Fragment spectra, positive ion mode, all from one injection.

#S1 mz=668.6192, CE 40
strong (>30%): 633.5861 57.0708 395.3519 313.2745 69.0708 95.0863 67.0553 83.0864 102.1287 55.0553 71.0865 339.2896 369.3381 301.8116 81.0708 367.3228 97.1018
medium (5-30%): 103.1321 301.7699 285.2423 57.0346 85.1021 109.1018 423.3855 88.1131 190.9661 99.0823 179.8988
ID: Composition C41H82NO5+; not identified further. Confidence 1.00. It comes off at 8.3 min.
Fragment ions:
  55.0553: C4H7+
  57.0346: C3H5O+
  57.0708: C4H9+
  67.0553: C5H7+
  69.0708: C5H9+
  71.0865: C5H11+
  81.0708: C6H9+
  83.0864: C6H11+
  85.1021: C6H13+
  95.0863: C7H11+
  97.1018: C7H13+
  109.1018: C8H13+
  367.3228: C23H43O3+
  369.3381: C23H45O3+
  423.3855: C27H51O3+
  633.5861: C41H77O4+ loss of H2O + NH3

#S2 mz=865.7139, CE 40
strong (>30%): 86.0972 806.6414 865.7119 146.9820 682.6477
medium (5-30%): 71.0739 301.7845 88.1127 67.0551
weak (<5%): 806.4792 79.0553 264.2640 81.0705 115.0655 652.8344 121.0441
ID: [M+Na]+ of SM 44:1;O2, C49H99N2O6P. Another ion of the same compound would help confirm this. Confidence 0.90. It comes off at 8.2 min.
Fragment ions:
  67.0551: C5H7+
  79.0553: C6H7+
  86.0972: C5H12N+
  88.1127: C5H14N+
  146.9820: C2H5NaO4P+
  865.7119: C49H99N2NaO6P+ (precursor)

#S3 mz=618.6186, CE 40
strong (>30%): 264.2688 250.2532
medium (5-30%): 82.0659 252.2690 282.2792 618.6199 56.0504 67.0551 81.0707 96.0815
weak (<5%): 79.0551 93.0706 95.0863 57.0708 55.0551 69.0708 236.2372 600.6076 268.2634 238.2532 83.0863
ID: Level 3: Cer 41:1;O2 | C41H81NO3 | [M+H-H2O]+. Only the total of carbons and double bonds is known. It comes off at 8.2 min.
Fragment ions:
  56.0504: C3H6N+
  57.0708: C4H9+
  67.0551: C5H7+
  79.0551: C6H7+
  81.0707: C6H9+
  82.0659: C5H8N+
  93.0706: C7H9+
  95.0863: C7H11+
  96.0815: C6H10N+
  618.6199: C41H80NO2+ (precursor)

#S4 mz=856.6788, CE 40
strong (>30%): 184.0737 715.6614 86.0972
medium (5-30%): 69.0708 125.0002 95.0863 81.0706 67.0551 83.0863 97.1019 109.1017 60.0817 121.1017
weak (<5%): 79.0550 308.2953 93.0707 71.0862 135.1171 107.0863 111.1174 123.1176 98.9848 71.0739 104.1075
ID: Composition C49H95NO8P+; not identified further. Class: Glycerophospholipids. Confidence 0.99. It comes off at 8.4 min.
Fragment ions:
  60.0817: C3H10N+
  67.0551: C5H7+
  69.0708: C5H9+
  79.0550: C6H7+
  81.0706: C6H9+
  83.0863: C6H11+
  86.0972: C5H12N+
  93.0707: C7H9+
  95.0863: C7H11+
  97.1019: C7H13+
  109.1017: C8H13+
  121.1017: C9H13+
  125.0002: C2H6O4P+
  184.0737: C5H15NO4P+

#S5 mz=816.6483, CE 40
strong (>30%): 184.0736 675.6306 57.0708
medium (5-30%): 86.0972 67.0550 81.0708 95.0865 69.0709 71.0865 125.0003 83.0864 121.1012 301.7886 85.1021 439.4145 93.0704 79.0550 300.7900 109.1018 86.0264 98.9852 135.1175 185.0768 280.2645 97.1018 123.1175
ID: Composition C46H91NO8P+; not identified further. Class: Glycerophospholipids. Confidence 0.97. It comes off at 8.2 min.
Fragment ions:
  57.0708: C4H9+
  67.0550: C5H7+
  69.0709: C5H9+
  71.0865: C5H11+
  79.0550: C6H7+
  81.0708: C6H9+
  83.0864: C6H11+
  85.1021: C6H13+
  86.0972: C5H12N+
  93.0704: C7H9+
  95.0865: C7H11+
  97.1018: C7H13+
  98.9852: H4O4P+
  109.1018: C8H13+
  121.1012: C9H13+
  123.1175: C9H15+
  125.0003: C2H6O4P+
  135.1175: C10H15+
  184.0736: C5H15NO4P+
  280.2645: C18H34NO+
  675.6306: C44H83O4+ loss of C2H8NO4P

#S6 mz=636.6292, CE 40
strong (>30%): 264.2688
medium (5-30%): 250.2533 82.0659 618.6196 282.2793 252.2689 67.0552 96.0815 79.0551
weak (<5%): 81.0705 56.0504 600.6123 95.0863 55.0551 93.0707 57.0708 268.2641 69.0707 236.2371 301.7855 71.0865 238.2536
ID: Level 3: Cer 18:1;O2/23:0 | C41H81NO3 | [M+H]+. Double-bond positions are not determined. It comes off at 8.2 min.
Fragment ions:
  56.0504: C3H6N+
  67.0552: C5H7+
  79.0551: C6H7+
  81.0705: C6H9+
  82.0659: C5H8N+
  96.0815: C6H10N+
  600.6123: C41H78NO+ loss of 2 H2O

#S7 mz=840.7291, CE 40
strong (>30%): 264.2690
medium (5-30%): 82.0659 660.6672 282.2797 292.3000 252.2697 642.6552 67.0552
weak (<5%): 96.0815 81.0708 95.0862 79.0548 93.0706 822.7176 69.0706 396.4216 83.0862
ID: Fragments are those of a hexosylceramide. Mass fits HexCer 18:1;O2/26:0, C50H97NO8, as [M+H]+. It comes off at 8.4 min.
Fragment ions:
  67.0552: C5H7+
  81.0708: C6H9+
  82.0659: C5H8N+
  96.0815: C6H10N+
  252.2697: C17H34N+
  660.6672: C44H86NO2+ loss of C6H12O6

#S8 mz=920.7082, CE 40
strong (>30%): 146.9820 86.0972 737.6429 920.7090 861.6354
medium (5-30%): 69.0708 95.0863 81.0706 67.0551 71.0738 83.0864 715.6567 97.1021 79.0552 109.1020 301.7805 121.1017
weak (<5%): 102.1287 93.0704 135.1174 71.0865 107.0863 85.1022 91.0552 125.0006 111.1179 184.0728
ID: Ion C52H100NNaO8P+, likely [M+Na]+ of C52H100NO8P; structure open. Class: Glycerophospholipids. Confidence 0.92. It comes off at 8.2 min.
Fragment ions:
  67.0551: C5H7+
  69.0708: C5H9+
  71.0865: C5H11+
  79.0552: C6H7+
  81.0706: C6H9+
  83.0864: C6H11+
  86.0972: C5H12N+
  93.0704: C7H9+
  95.0863: C7H11+
  97.1021: C7H13+
  102.1287: C6H16N+
  109.1020: C8H13+
  121.1017: C9H13+
  135.1174: C10H15+
  146.9820: C2H5NaO4P+
  920.7090: C52H100NNaO8P+ (precursor)

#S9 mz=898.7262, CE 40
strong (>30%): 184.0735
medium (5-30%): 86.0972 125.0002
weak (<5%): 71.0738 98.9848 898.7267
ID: phosphatidylcholine; PC 44:2; C52H100NO8P; [M+H]+. It comes off at 8.1 min.
Fragment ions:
  86.0972: C5H12N+
  125.0002: C2H6O4P+
  184.0735: C5H15NO4P+
  898.7267: C52H101NO8P+ (precursor)

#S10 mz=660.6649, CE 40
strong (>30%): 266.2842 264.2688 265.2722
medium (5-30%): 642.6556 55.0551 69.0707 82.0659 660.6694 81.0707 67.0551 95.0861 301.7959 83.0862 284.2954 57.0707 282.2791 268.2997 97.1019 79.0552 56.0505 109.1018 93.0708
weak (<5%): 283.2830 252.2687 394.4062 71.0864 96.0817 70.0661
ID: Cer 18:1;O2/26:0, C44H87NO3, [M+H-H2O]+; ceramide by its class-specific fragments. It comes off at 8.4 min.
Fragment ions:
  55.0551: C4H7+
  56.0505: C3H6N+
  57.0707: C4H9+
  67.0551: C5H7+
  69.0707: C5H9+
  71.0864: C5H11+
  79.0552: C6H7+
  81.0707: C6H9+
  82.0659: C5H8N+
  83.0862: C6H11+
  93.0708: C7H9+
  95.0861: C7H11+
  97.1019: C7H13+
  109.1018: C8H13+
  394.4062: C26H52NO+
  660.6694: C44H86NO2+ (precursor)

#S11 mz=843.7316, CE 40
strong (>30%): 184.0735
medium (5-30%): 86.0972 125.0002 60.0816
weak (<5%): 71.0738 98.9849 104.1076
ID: [M+H]+ of SM 44:1;O2, C49H99N2O6P (rule-based lipid annotation). It comes off at 8.2 min.
Fragment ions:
  60.0816: C3H10N+
  86.0972: C5H12N+
  125.0002: C2H6O4P+
  184.0735: C5H15NO4P+

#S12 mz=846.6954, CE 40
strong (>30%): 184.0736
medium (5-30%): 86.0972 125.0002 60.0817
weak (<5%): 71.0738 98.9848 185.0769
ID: phosphatidylcholine; PC 40:0; C48H96NO8P; [M+H]+. It comes off at 8.2 min.
Fragment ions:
  60.0817: C3H10N+
  86.0972: C5H12N+
  125.0002: C2H6O4P+
  184.0736: C5H15NO4P+

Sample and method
Organism: Homo sapiens
Instrument: Thermo Q Exactive HF hybrid Orbitrap
Time: 4 days
Strain: A549
Material: A549 cells
Treatment: mock infection (DMEM only)
Dataset: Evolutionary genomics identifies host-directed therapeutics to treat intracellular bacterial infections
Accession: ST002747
